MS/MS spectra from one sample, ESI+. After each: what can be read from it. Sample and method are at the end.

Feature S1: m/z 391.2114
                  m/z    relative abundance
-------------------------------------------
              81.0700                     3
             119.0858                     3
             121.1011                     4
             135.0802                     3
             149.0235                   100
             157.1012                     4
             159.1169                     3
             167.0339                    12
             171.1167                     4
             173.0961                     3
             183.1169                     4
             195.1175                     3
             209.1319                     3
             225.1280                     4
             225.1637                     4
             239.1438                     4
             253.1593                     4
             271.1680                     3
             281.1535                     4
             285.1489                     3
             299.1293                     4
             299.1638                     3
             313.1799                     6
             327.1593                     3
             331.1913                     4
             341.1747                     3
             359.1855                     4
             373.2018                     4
Composition C22H31O6+; not identified further. tR 9.5 min.
Assigned peaks: 121.1011 = C9H13+; 149.0235 = C8H5O3+; 167.0339 = C8H7O4+; 183.1169 = C14H15+; 281.1535 = C19H21O2+; 313.1799 = C20H25O3+ loss of C2H6O3

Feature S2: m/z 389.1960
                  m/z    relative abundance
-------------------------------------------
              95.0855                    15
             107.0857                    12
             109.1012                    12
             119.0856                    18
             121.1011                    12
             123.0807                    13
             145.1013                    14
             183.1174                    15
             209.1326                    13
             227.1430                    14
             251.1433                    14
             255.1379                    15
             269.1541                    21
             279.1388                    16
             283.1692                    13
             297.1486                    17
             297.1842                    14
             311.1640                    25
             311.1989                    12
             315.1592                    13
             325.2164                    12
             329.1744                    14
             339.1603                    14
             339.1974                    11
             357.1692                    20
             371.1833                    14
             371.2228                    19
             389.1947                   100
Composition C22H29O6+; not identified further. tR 9.8 min.
Assigned peaks: 95.0855 = C7H11+; 107.0857 = C8H11+; 109.1012 = C8H13+; 119.0856 = C9H11+; 121.1011 = C9H13+; 123.0807 = C8H11O+; 145.1013 = C11H13+; 183.1174 = C14H15+; 209.1326 = C16H17+; 227.1430 = C16H19O+; 251.1433 = C18H19O+; 255.1379 = C17H19O2+; 269.1541 = C18H21O2+; 279.1388 = C19H19O2+; 283.1692 = C19H23O2+; 297.1486 = C19H21O3+ loss of C3H8O3; 297.1842 = C20H25O2+ loss of C2H4O4; 311.1640 = C20H23O3+ loss of C2H6O3; 315.1592 = C19H23O4+ loss of C3H6O2; 329.1744 = C20H25O4+ loss of C2H4O2; 357.1692 = C21H25O5+ loss of CH4O; 389.1947 = precursor

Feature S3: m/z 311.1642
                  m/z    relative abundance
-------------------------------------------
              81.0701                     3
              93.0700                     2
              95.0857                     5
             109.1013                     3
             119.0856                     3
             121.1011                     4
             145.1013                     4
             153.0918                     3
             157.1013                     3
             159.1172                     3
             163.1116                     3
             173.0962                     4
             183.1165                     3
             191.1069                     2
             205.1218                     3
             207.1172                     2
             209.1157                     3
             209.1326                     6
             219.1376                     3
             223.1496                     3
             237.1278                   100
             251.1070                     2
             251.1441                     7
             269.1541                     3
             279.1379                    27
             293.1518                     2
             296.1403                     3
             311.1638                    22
Composition C20H23O3+; not identified further. tR 9.7 min.
Assigned peaks: 95.0857 = C7H11+; 121.1011 = C9H13+; 145.1013 = C11H13+; 209.1326 = C16H17+; 237.1278 = C17H17O+ loss of C3H6O2; 251.1441 = C18H19O+ loss of C2H4O2; 279.1379 = C19H19O2+ loss of CH4O; 311.1638 = precursor

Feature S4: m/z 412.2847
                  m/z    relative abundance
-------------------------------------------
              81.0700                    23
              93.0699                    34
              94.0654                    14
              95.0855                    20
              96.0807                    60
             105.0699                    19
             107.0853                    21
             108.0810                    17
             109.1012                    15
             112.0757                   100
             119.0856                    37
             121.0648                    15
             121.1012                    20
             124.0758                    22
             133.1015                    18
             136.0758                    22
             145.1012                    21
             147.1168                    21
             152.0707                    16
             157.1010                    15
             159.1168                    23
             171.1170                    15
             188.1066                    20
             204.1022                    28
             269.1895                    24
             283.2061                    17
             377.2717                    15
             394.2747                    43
Composition C26H38NO3+; not identified further. tR 9.6 min.
Assigned peaks: 81.0700 = C6H9+; 93.0699 = C7H9+; 94.0654 = C6H8N+; 95.0855 = C7H11+; 96.0807 = C6H10N+; 105.0699 = C8H9+; 107.0853 = C8H11+; 108.0810 = C7H10N+; 109.1012 = C8H13+; 112.0757 = C6H10NO+; 119.0856 = C9H11+; 121.0648 = C8H9O+; 121.1012 = C9H13+; 124.0758 = C7H10NO+; 133.1015 = C10H13+; 136.0758 = C8H10NO+; 145.1012 = C11H13+; 147.1168 = C11H15+; 152.0707 = C8H10NO2+; 157.1010 = C12H13+; 159.1168 = C12H15+; 171.1170 = C13H15+; 188.1066 = C12H14NO+; 204.1022 = C12H14NO2+; 269.1895 = C19H25O+; 283.2061 = C20H27O+; 377.2717 = C26H35NO+•; 394.2747 = C26H36NO2+ loss of H2O

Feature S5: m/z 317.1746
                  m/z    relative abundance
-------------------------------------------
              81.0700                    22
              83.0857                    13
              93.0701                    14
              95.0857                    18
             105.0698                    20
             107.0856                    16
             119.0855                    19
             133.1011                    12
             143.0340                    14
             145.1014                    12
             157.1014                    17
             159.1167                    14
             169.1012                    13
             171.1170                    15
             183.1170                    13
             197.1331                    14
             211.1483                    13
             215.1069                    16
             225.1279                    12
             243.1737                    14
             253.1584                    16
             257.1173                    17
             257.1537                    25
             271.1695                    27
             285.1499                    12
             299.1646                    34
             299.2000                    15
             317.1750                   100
Ion C19H25O4+, likely [M+H]+ of C19H24O4; structure open. tR 9.5 min.
Assigned peaks: 81.0700 = C6H9+; 83.0857 = C6H11+; 93.0701 = C7H9+; 95.0857 = C7H11+; 105.0698 = C8H9+; 107.0856 = C8H11+; 119.0855 = C9H11+; 133.1011 = C10H13+; 143.0340 = C6H7O4+; 145.1014 = C11H13+; 157.1014 = C12H13+; 159.1167 = C12H15+; 169.1012 = C13H13+; 171.1170 = C13H15+; 183.1170 = C14H15+; 197.1331 = C15H17+; 211.1483 = C16H19+; 215.1069 = C14H15O2+; 225.1279 = C16H17O+ loss of C3H8O3; 243.1737 = C17H23O+ loss of C2H2O3; 253.1584 = C18H21O+ loss of CH2O2 + H2O; 257.1173 = C16H17O3+ loss of C3H8O; 257.1537 = C17H21O2+ loss of C2H4O2; 271.1695 = C18H23O2+ loss of CH2O2; 299.1646 = C19H23O3+ loss of H2O; 317.1750 = precursor

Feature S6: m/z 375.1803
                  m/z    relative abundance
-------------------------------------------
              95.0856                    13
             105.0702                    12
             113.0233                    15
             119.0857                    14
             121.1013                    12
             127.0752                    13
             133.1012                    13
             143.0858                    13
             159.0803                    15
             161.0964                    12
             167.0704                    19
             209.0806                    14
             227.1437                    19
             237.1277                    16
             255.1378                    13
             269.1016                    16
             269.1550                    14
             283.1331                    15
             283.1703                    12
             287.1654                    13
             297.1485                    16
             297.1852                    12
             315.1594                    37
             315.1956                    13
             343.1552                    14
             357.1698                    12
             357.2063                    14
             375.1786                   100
Composition C21H27O6+; not identified further. tR 9.7 min.
Assigned peaks: 95.0856 = C7H11+; 105.0702 = C8H9+; 113.0233 = C5H5O3+; 119.0857 = C9H11+; 121.1013 = C9H13+; 127.0752 = C7H11O2+; 133.1012 = C10H13+; 143.0858 = C11H11+; 159.0803 = C11H11O+; 161.0964 = C11H13O+; 167.0704 = C9H11O3+; 209.0806 = C11H13O4+; 227.1437 = C16H19O+; 237.1277 = C17H17O+; 255.1378 = C17H19O2+; 269.1016 = C13H17O6+; 283.1331 = C18H19O3+ loss of C3H8O3; 283.1703 = C19H23O2+ loss of C2H4O4; 297.1485 = C19H21O3+ loss of C2H6O3; 297.1852 = C20H25O2+ loss of CH2O4; 315.1594 = C19H23O4+ loss of C2H4O2; 343.1552 = C20H23O5+ loss of CH4O; 357.1698 = C21H25O5+ loss of H2O; 375.1786 = precursor

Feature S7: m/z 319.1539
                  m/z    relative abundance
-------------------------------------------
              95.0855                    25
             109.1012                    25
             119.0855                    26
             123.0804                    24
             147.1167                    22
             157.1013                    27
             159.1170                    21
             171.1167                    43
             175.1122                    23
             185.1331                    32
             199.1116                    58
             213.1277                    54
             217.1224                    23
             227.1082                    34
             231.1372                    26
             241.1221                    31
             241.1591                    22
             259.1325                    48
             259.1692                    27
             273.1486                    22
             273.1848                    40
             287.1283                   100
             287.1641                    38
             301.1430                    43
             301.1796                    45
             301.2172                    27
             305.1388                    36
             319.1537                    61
Composition C18H23O5+; not identified further. tR 9.5 min.
Assigned peaks: 95.0855 = C7H11+; 109.1012 = C8H13+; 119.0855 = C9H11+; 123.0804 = C8H11O+; 147.1167 = C11H15+; 157.1013 = C12H13+; 159.1170 = C12H15+; 171.1167 = C13H15+; 175.1122 = C12H15O+; 185.1331 = C14H17+; 199.1116 = C14H15O+; 213.1277 = C15H17O+; 217.1224 = C14H17O2+; 231.1372 = C15H19O2+ loss of C3H4O3; 241.1221 = C16H17O2+ loss of C2H6O3; 241.1591 = C17H21O+ loss of CH2O4; 259.1325 = C16H19O3+ loss of C2H4O2; 273.1486 = C17H21O3+ loss of CH2O2; 287.1283 = C17H19O4+ loss of CH4O; 301.1430 = C18H21O4+ loss of H2O; 305.1388 = C17H21O5+ loss of CH2; 319.1537 = precursor

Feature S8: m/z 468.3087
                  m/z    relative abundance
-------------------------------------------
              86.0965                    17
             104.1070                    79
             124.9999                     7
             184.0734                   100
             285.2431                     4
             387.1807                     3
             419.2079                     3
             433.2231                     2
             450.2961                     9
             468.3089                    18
lysophosphatidylcholine; LPC 14:0; C22H46NO7P; [M+H]+. tR 9.7 min.
Assigned peaks: 86.0965 = C5H12N+; 104.1070 = C5H14NO+; 124.9999 = C2H6O4P+; 184.0734 = C5H15NO4P+; 468.3089 = precursor

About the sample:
Source given for the study: environmental samples
Acquired on: Q Exactive
Method: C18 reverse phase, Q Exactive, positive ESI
Extract: solid phase extraction (PPL), methanol
Material: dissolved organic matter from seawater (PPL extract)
Title: Lab ETNP 2017 and 2018
Accession: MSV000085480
